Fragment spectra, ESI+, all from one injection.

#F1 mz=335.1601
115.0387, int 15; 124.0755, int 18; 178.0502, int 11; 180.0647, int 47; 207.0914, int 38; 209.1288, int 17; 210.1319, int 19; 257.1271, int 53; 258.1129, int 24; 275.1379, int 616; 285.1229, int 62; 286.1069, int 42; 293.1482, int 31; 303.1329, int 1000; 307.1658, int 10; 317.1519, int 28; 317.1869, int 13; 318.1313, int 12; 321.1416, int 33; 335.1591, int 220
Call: C17H23N2O5+; most likely C17H22N2O5 as [M+H]+. No structure assigned. Estimated probability 0.88. RT 5.9 min.
Peak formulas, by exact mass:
335.1591 precursor
303.1329 C16H19N2O4+ loss of CH4O
286.1069 C16H16NO4+ loss of CH7NO
285.1229 C16H17N2O3+ loss of CH6O2
275.1379 C15H19N2O3+ loss of C2H4O2
257.1271 C15H17N2O2+ loss of C2H6O3
180.0647 C9H10NO3+

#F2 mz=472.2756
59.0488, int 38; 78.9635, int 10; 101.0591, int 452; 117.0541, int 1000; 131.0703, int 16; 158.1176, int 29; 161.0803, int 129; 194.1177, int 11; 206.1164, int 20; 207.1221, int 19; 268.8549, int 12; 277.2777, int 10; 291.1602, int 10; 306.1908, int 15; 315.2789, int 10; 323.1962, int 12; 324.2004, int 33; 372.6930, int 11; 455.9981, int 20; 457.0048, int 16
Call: C20H42NO11+; most likely C20H38O11 as [M+NH4]+. No structure assigned. Estimated probability 0.92. RT 5.5 min.
Peak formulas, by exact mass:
161.0803 C7H13O4+
117.0541 C5H9O3+
101.0591 C5H9O2+
Possible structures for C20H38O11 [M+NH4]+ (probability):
CCOC(=O)CCOCCOCCOCCOCCOCCOCCOCC(=O)OC: 0.09
COC(=O)COCCOCCOCCOCCOCCOCCOCCOCC(C)=O (in silico): 0.05
COC(=O)CCCOCCOCCOCCOCCOCCOCCOCC(=O)OC (in silico): 0.03
none of these: 0.83

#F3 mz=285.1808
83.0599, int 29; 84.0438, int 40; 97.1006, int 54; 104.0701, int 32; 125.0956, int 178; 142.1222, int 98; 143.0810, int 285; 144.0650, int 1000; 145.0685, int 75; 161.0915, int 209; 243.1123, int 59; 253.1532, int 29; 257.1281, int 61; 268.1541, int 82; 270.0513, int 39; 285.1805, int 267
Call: C14H25N2O4+; most likely C14H24N2O4 as [M+H]+. No structure assigned. Likely class: Carboxylic acids and derivatives. Estimated probability 0.80. RT 5.4 min.
Peak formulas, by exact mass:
285.1805 precursor
161.0915 C6H13N2O3+
144.0650 C6H10NO3+
143.0810 C6H11N2O2+
142.1222 C8H16NO+
125.0956 C8H13O+
97.1006 C7H13+
Possible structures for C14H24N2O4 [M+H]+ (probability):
CCCCCC=CC(=O)NC(CCC(N)=O)C(=O)OC (in silico): 0.15
CCCCCC=CC(=O)NC(CCCC(N)=O)C(=O)O (in silico): 0.04
none of these: 0.81

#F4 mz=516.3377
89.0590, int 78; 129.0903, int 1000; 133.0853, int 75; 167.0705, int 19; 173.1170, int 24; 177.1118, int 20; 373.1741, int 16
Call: C23H50NO11+; most likely C23H46O11 as [M+NH4]+. No structure assigned. Estimated probability 0.98. RT 6.1 min.
Peak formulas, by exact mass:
133.0853 C6H13O3+
129.0903 C7H13O2+
89.0590 C4H9O2+

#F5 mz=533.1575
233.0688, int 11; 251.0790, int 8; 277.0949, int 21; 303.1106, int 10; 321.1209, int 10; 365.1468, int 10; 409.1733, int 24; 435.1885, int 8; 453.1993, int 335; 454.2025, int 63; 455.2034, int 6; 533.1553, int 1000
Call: Unassigned. RT 3.1 min.

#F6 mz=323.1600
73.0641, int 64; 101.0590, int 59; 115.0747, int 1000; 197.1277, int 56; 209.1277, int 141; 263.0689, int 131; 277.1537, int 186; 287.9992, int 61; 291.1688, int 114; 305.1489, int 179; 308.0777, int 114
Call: Best ion formula, uncertain: C16H23N2O5+. Estimated probability 0.78. RT 5.3 min.
Peak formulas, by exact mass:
305.1489 C16H21N2O4+ loss of H2O
277.1537 C15H21N2O3+ loss of CH2O2
209.1277 C11H17N2O2+
197.1277 C10H17N2O2+
115.0747 C6H11O2+
101.0590 C5H9O2+
73.0641 C4H9O+

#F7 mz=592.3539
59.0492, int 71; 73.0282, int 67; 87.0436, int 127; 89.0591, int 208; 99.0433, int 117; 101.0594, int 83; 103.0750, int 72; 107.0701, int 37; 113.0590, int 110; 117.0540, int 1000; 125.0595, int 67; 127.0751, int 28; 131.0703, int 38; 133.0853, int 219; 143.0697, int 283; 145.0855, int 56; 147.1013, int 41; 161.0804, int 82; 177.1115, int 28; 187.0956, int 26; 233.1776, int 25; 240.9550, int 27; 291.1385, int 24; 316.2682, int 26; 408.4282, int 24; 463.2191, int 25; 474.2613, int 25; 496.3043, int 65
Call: C25H54NO14+; most likely C25H50O14 as [M+NH4]+. No structure assigned. Likely class: Carboxylic acids and derivatives. Estimated probability 0.97. RT 5.4 min.
Peak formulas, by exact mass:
161.0804 C7H13O4+
147.1013 C7H15O3+
145.0855 C7H13O3+
143.0697 C7H11O3+
133.0853 C6H13O3+
125.0595 C7H9O2+
117.0540 C5H9O3+
113.0590 C6H9O2+
103.0750 C5H11O2+
101.0594 C5H9O2+
99.0433 C5H7O2+
89.0591 C4H9O2+
87.0436 C4H7O2+
73.0282 C3H5O2+
59.0492 C3H7O+
Possible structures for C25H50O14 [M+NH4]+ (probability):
COC(=O)COCCOCCOCCOCCOCCOCCOCCOCCOCCOCCOCCO: 0.47
O=C(O)CCOCCOCCOCCOCCOCCOCCOCCOCCOCCOCCOCCO: 0.22
none of these: 0.31

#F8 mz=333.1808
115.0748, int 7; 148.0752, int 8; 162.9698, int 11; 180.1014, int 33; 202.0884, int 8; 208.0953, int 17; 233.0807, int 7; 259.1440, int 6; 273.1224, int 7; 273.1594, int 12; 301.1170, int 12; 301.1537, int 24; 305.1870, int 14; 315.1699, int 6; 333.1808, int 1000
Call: Ion formula C18H25N2O4+; adduct and structure open. Estimated probability 0.98. RT 6.0 min.
Peak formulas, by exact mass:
333.1808 precursor
315.1699 C18H23N2O3+ loss of H2O
301.1537 C17H21N2O3+ loss of CH4O
273.1594 C16H21N2O2+ loss of C2H4O2
273.1224 C15H17N2O3+ loss of C3H8O
233.0807 C13H13O4+
208.0953 C11H14NO3+
180.1014 C10H14NO2+
148.0752 C9H10NO+
115.0748 C6H11O2+

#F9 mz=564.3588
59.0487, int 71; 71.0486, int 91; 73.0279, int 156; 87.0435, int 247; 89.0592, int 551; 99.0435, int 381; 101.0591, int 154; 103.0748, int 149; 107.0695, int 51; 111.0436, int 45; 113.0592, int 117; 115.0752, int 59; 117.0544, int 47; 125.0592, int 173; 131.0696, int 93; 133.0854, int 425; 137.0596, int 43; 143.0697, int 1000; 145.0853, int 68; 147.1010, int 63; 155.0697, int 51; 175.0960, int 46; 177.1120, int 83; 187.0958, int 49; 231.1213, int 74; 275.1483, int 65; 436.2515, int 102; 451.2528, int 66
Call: C24H54NO13+; most likely C24H50O13 as [M+NH4]+. No structure assigned. Likely class: Organooxygen compounds. Estimated probability 0.94. RT 5.4 min.
Peak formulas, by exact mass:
451.2528 C21H39O10+
275.1483 C13H23O6+
231.1213 C11H19O5+
187.0958 C9H15O4+
177.1120 C8H17O4+
175.0960 C8H15O4+
155.0697 C8H11O3+
147.1010 C7H15O3+
145.0853 C7H13O3+
143.0697 C7H11O3+
137.0596 C8H9O2+
133.0854 C6H13O3+
131.0696 C6H11O3+
125.0592 C7H9O2+
117.0544 C5H9O3+
115.0752 C6H11O2+
113.0592 C6H9O2+
111.0436 C6H7O2+
107.0695 C4H11O3+
103.0748 C5H11O2+
101.0591 C5H9O2+
99.0435 C5H7O2+
89.0592 C4H9O2+
87.0435 C4H7O2+
73.0279 C3H5O2+
71.0486 C4H7O+
59.0487 C3H7O+
Possible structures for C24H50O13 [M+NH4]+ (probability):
dodecaethylene glycol, OCCOCCOCCOCCOCCOCCOCCOCCOCCOCCOCCOCCO: 0.20
none of these: 0.80

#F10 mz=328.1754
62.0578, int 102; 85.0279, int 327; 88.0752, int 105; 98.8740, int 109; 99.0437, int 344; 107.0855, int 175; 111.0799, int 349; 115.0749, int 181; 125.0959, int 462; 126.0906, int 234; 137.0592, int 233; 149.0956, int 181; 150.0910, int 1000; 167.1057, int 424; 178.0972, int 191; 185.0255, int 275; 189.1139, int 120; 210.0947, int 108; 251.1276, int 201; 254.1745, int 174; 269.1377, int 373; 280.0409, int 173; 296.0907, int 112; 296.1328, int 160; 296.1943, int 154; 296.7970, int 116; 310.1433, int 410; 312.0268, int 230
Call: Ion formula C16H26NO6+; adduct and structure open. Estimated probability 0.90. RT 5.6 min.
Peak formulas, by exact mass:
269.1377 C14H21O5+ loss of C2H5NO
254.1745 C14H24NO3+ loss of C2H2O3
251.1276 C14H19O4+ loss of C2H7NO2
189.1139 C12H15NO+•
178.0972 C11H14O2+•
167.1057 C10H15O2+
150.0910 C9H12NO+
149.0956 C10H13O+
137.0592 C8H9O2+
126.0906 C7H12NO+
125.0959 C8H13O+
115.0749 C6H11O2+
111.0799 C7H11O+
107.0855 C8H11+
99.0437 C5H7O2+
88.0752 C4H10NO+
85.0279 C4H5O2+

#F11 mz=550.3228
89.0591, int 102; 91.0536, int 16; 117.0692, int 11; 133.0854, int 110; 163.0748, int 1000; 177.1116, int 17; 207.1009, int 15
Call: C26H48NO11+; most likely C26H44O11 as [M+NH4]+. No structure assigned. Likely class: Benzene and substituted derivatives. Estimated probability 0.99. RT 6.3 min.
Peak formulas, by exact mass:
163.0748 C10H11O2+
133.0854 C6H13O3+
89.0591 C4H9O2+
Possible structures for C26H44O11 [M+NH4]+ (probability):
O=C(Cc1ccccc1)OCCOCCOCCOCCOCCOCCOCCOCCOCCO (in silico): 0.21
none of these: 0.79

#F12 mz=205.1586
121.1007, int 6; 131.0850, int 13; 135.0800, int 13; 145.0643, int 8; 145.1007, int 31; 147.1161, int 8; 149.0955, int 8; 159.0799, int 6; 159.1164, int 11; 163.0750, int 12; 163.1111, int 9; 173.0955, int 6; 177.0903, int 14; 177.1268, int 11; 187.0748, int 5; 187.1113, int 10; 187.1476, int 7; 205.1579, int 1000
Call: Ion formula C14H21O+; adduct and structure open. Estimated probability 1.00. RT 5.8 min.
Peak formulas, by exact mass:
205.1579 precursor
187.1476 C14H19+ loss of H2O
177.1268 C12H17O+ loss of C2H4
163.1111 C11H15O+ loss of C3H6
159.1164 C12H15+ loss of C2H6O
149.0955 C10H13O+ loss of C4H8
147.1161 C11H15+ loss of C3H6O
145.1007 C11H13+ loss of C3H8O
135.0800 C9H11O+ loss of C5H10
131.0850 C10H11+ loss of C4H10O
121.1007 C9H13+ loss of C5H8O

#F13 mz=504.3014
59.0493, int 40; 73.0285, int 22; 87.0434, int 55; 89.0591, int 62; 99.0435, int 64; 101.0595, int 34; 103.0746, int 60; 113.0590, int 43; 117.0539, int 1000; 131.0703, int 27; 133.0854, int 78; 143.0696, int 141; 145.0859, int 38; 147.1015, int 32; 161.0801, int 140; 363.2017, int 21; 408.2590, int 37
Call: C21H46NO12+; most likely C21H42O12 as [M+NH4]+. No structure assigned. Estimated probability 0.99. RT 5.1 min.
Peak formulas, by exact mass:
161.0801 C7H13O4+
143.0696 C7H11O3+
133.0854 C6H13O3+
117.0539 C5H9O3+
113.0590 C6H9O2+
103.0746 C5H11O2+
99.0435 C5H7O2+
89.0591 C4H9O2+
87.0434 C4H7O2+
59.0493 C3H7O+
Possible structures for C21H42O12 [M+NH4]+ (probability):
COC(=O)COCCOCCOCCOCCOCCOCCOCCOCCOCCO: 0.21
O=C(O)CCOCCOCCOCCOCCOCCOCCOCCOCCOCCO: 0.15
none of these: 0.64

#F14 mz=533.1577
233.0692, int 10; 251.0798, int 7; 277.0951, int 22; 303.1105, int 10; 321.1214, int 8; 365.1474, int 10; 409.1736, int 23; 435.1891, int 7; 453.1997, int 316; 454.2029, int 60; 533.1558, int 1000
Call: No annotation. RT 3.1 min.

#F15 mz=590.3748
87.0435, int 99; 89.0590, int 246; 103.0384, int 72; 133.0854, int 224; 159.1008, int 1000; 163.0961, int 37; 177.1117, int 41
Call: C26H56NO13+; most likely C26H52O13 as [M+NH4]+. No structure assigned. Likely class: Carboxylic acids and derivatives. Estimated probability 0.99. RT 6.2 min.
Peak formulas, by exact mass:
177.1117 C8H17O4+
159.1008 C8H15O3+
133.0854 C6H13O3+
103.0384 C4H7O3+
89.0590 C4H9O2+
87.0435 C4H7O2+
Possible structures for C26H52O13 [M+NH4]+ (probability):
CCCCOC(=O)COCCOCCOCCOCCOCCOCCOCCOCCOCCOCCO (in silico): 0.14
none of these: 0.86

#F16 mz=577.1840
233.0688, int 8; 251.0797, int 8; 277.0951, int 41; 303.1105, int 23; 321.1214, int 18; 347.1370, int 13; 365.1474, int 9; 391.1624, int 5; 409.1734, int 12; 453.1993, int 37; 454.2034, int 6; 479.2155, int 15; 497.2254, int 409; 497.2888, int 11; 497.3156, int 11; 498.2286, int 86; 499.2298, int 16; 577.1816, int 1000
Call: Unknown. RT 3.3 min.

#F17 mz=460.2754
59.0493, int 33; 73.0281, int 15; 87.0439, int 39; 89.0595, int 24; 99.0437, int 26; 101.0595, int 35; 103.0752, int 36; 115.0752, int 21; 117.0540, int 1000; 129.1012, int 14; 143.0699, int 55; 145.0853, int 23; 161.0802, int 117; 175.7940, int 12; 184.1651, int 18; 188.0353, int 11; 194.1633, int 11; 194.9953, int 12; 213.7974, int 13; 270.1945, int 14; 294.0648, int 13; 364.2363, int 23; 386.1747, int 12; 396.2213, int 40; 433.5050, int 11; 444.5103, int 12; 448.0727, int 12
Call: C19H42NO11+; most likely C19H38O11 as [M+NH4]+. No structure assigned. Likely class: Carboxylic acids and derivatives. Estimated probability 0.98. RT 4.9 min.
Peak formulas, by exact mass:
161.0802 C7H13O4+
143.0699 C7H11O3+
117.0540 C5H9O3+
Possible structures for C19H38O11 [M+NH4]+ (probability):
COC(=O)COCCOCCOCCOCCOCCOCCOCCOCCO: 0.17
O=C(O)CCOCCOCCOCCOCCOCCOCCOCCOCCO: 0.06
none of these: 0.77

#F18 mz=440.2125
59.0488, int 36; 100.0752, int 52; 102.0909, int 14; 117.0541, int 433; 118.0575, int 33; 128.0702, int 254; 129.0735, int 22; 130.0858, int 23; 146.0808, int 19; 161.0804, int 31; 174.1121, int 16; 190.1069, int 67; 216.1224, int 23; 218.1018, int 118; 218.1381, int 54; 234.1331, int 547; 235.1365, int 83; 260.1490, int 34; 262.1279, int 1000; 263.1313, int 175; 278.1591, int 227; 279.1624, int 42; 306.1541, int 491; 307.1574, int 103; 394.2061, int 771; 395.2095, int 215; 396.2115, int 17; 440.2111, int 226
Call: C18H34NO11+; most likely C18H33NO11 as [M+H]+. No structure assigned. Likely class: Carboxylic acids and derivatives. Estimated probability 0.93. RT 3.2 min.
Peak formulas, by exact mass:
440.2111 precursor
394.2061 C17H32NO9+ loss of CH2O2
306.1541 C13H24NO7+
278.1591 C12H24NO6+
262.1279 C11H20NO6+
234.1331 C10H20NO5+
218.1381 C10H20NO4+
218.1018 C9H16NO5+
190.1069 C8H16NO4+
128.0702 C6H10NO2+
117.0541 C5H9O3+
100.0752 C5H10NO+

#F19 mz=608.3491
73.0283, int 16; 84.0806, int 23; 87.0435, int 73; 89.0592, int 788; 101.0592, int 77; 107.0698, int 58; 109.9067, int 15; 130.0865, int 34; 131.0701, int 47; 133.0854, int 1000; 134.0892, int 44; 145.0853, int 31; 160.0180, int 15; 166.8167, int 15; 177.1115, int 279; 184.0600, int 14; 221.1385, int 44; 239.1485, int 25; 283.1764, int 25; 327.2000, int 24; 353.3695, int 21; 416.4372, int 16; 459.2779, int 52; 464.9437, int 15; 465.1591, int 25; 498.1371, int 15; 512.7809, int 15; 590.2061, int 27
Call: C25H54NO15+; most likely C25H50O15 as [M+NH4]+. No structure assigned. Likely class: Organooxygen compounds. Estimated probability 0.91. RT 3.6 min.
Peak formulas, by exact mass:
459.2779 C20H43O11+
177.1115 C8H17O4+
133.0854 C6H13O3+
131.0701 C6H11O3+
107.0698 C4H11O3+
101.0592 C5H9O2+
89.0592 C4H9O2+
87.0435 C4H7O2+
Possible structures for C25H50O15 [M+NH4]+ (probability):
OCCOCCOCCOCCOCCOCCOCCOCCOCCOCCOC1OCC(O)C(O)C1O (in silico): 0.13
OCCOCCOCCOCCOCCOCCOCCOCCOCCOCCOC1OC(CO)C(O)C1O (in silico): 0.06
O=C(O)OCCOCCOCCOCCOCCOCCOCCOCCOCCOCCOCCOCCO: 0.04
none of these: 0.77

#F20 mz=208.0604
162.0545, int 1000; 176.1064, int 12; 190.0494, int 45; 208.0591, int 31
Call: Ion formula C10H10NO4+; adduct and structure open. Estimated probability 0.99. RT 2.7 min.
Peak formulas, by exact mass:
208.0591 precursor
190.0494 C10H8NO3+ loss of H2O
162.0545 C9H8NO2+ loss of CH2O2
Possible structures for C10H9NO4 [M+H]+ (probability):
6,8-dihydroxy-3,4-dihydroisoquinoline-3-carboxylic acid, O=C(O)C1Cc2cc(O)cc(O)c2C=N1: 0.14
JS-1, O=C(O)C1Cc2cc(O)c(O)cc2C=N1: 0.10
2-methyl-5,6-dioxo-1,3-dihydroindole-2-carboxylic acid, CC1(C(=O)O)CC2=CC(=O)C(=O)C=C2N1: 0.04
none of these: 0.72

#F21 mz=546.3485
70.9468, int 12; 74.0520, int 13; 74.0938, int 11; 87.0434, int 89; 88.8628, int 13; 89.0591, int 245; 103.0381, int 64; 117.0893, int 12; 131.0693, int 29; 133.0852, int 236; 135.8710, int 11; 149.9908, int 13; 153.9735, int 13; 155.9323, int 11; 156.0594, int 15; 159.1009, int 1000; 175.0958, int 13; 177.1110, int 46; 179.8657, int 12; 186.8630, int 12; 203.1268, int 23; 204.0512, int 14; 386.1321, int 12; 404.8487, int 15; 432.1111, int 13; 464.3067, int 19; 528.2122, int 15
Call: C24H52NO12+; most likely C24H48O12 as [M+NH4]+. No structure assigned. Likely class: Carboxylic acids and derivatives. Estimated probability 0.98. RT 6.1 min.
Peak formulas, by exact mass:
177.1110 C8H17O4+
159.1009 C8H15O3+
133.0852 C6H13O3+
103.0381 C4H7O3+
89.0591 C4H9O2+
87.0434 C4H7O2+
Possible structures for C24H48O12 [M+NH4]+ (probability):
CCCCOC(=O)COCCOCCOCCOCCOCCOCCOCCOCCOCCO (in silico): 0.10
none of these: 0.90

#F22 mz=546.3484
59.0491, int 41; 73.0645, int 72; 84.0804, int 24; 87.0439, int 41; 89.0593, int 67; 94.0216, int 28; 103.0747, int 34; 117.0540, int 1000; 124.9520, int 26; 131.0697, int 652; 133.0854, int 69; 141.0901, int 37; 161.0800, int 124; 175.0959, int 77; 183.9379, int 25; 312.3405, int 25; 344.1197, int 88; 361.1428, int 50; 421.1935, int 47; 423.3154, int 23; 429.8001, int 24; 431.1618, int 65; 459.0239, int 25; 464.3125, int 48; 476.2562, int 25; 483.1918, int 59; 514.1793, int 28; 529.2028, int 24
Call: C24H52NO12+; most likely C24H48O12 as [M+NH4]+. No structure assigned. Likely class: Carboxylic acids and derivatives. Estimated probability 0.97. RT 5.5 min.
Peak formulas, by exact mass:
175.0959 C8H15O4+
161.0800 C7H13O4+
133.0854 C6H13O3+
131.0697 C6H11O3+
117.0540 C5H9O3+
89.0593 C4H9O2+
87.0439 C4H7O2+
73.0645 C4H9O+
59.0491 C3H7O+
Possible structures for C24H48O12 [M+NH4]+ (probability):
COC(=O)COCCOCCOCCOCCOCCOCCOCCOCCOCCOC(C)C: 0.10
CCOCCOCCOCCOCCOCCOCCOCCOCCOCCOCCC(=O)OC: 0.08
CCOC(=O)CCOCCOCCOCCOCCOCCOCCOCCOCCOCCOC: 0.07
none of these: 0.75

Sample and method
Source given for the study: environmental samples
Instrument: LTQ Orbitrap Elite
Run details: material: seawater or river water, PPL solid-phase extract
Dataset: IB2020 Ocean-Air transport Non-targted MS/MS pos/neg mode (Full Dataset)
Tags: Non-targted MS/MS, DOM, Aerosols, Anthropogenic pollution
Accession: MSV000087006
